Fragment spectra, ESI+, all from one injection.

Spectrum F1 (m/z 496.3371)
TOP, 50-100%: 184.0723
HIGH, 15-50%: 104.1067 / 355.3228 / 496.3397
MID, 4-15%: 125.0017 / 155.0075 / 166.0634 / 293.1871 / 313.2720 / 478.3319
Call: Composition C24H51NO7P+; not identified further. Estimated probability 1.00. RT = 584 s.
Peaks: 496.3397 = C24H51NO7P+ precursor | 313.2720 = C19H37O3+ | 293.1871 = C14H30O4P+ | 184.0723 = C5H15NO4P+ | 166.0634 = C5H13NO3P+ | 104.1067 = C5H14NO+

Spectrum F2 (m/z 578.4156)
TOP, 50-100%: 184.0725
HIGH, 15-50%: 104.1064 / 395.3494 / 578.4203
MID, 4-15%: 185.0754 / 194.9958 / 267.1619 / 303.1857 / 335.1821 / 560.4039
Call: Fragments are those of a lysophosphatidylcholine. Mass fits LPC 22:1, C30H60NO7P, as [M+H]+. RT = 622 s.
Peaks: 578.4203 = C30H61NO7P+ precursor | 560.4039 = C30H59NO6P+ (H2O lost) | 395.3494 = C25H47O3+ | 184.0725 = C5H15NO4P+ | 104.1064 = C5H14NO+

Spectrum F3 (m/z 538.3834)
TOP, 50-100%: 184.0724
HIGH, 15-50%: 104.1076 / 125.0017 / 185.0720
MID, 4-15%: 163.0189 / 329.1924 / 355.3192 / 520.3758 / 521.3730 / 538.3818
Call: Lipid: LPC 19:0 (C27H56NO7P, [M+H]+). RT = 590 s.
Peaks: 538.3818 = C27H57NO7P+ precursor | 520.3758 = C27H55NO6P+ (H2O lost) | 355.3192 = C22H43O3+ | 184.0724 = C5H15NO4P+ | 104.1076 = C5H14NO+

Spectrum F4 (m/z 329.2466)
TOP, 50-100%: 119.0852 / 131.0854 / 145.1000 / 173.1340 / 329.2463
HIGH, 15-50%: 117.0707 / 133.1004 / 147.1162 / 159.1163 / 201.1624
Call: Tentative: FA 22:6 (C22H32O2, [M+H]+). RT = 648 s.
Peaks: 329.2463 = C22H33O2+ precursor | 201.1624 = C15H21+ | 159.1163 = C12H15+ | 147.1162 = C11H15+ | 145.1000 = C11H13+ | 133.1004 = C10H13+ | 131.0854 = C10H11+ | 119.0852 = C9H11+

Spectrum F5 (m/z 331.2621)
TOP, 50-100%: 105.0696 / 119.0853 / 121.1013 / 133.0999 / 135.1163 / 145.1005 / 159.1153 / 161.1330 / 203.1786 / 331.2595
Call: Composition C22H35O2+; not identified further. Estimated probability 1.00. RT = 665 s.
Peaks: 331.2595 = C22H35O2+ precursor | 203.1786 = C15H23+ | 161.1330 = C12H17+ | 159.1153 = C12H15+ | 145.1005 = C11H13+ | 135.1163 = C10H15+ | 133.0999 = C10H13+ | 121.1013 = C9H13+ | 119.0853 = C9H11+ | 105.0696 = C8H9+

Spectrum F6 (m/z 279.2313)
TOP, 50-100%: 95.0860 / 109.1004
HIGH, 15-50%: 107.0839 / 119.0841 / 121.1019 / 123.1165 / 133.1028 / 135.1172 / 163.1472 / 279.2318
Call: Composition C18H31O2+; not identified further. Estimated probability 1.00. RT = 624 s.
Peaks: 279.2318 = C18H31O2+ precursor | 163.1472 = C12H19+ | 135.1172 = C10H15+ | 123.1165 = C9H15+ | 121.1019 = C9H13+ | 119.0841 = C9H11+ | 109.1004 = C8H13+ | 95.0860 = C7H11+

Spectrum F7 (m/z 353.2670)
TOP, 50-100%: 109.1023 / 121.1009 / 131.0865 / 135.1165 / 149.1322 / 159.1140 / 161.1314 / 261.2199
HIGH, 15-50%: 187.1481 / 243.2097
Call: C21H37O4+; most likely C21H36O4 as [M+H]+. No structure assigned. Estimated probability 1.00. RT = 576 s.
Peaks: 261.2199 = C18H29O+ (C3H8O3 lost) | 243.2097 = C18H27+ | 187.1481 = C14H19+ | 161.1314 = C12H17+ | 149.1322 = C11H17+ | 135.1165 = C10H15+ | 121.1009 = C9H13+

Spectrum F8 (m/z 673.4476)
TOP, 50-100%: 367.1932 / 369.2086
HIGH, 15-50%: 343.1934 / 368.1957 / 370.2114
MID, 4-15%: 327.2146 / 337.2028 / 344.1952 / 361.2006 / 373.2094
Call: Unassigned. RT = 665 s

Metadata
Sample origin: Mus musculus
Mass spectrometer: maXis
Preparation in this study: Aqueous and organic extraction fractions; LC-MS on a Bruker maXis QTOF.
Extract: aqueous
Project: Mouse dataset
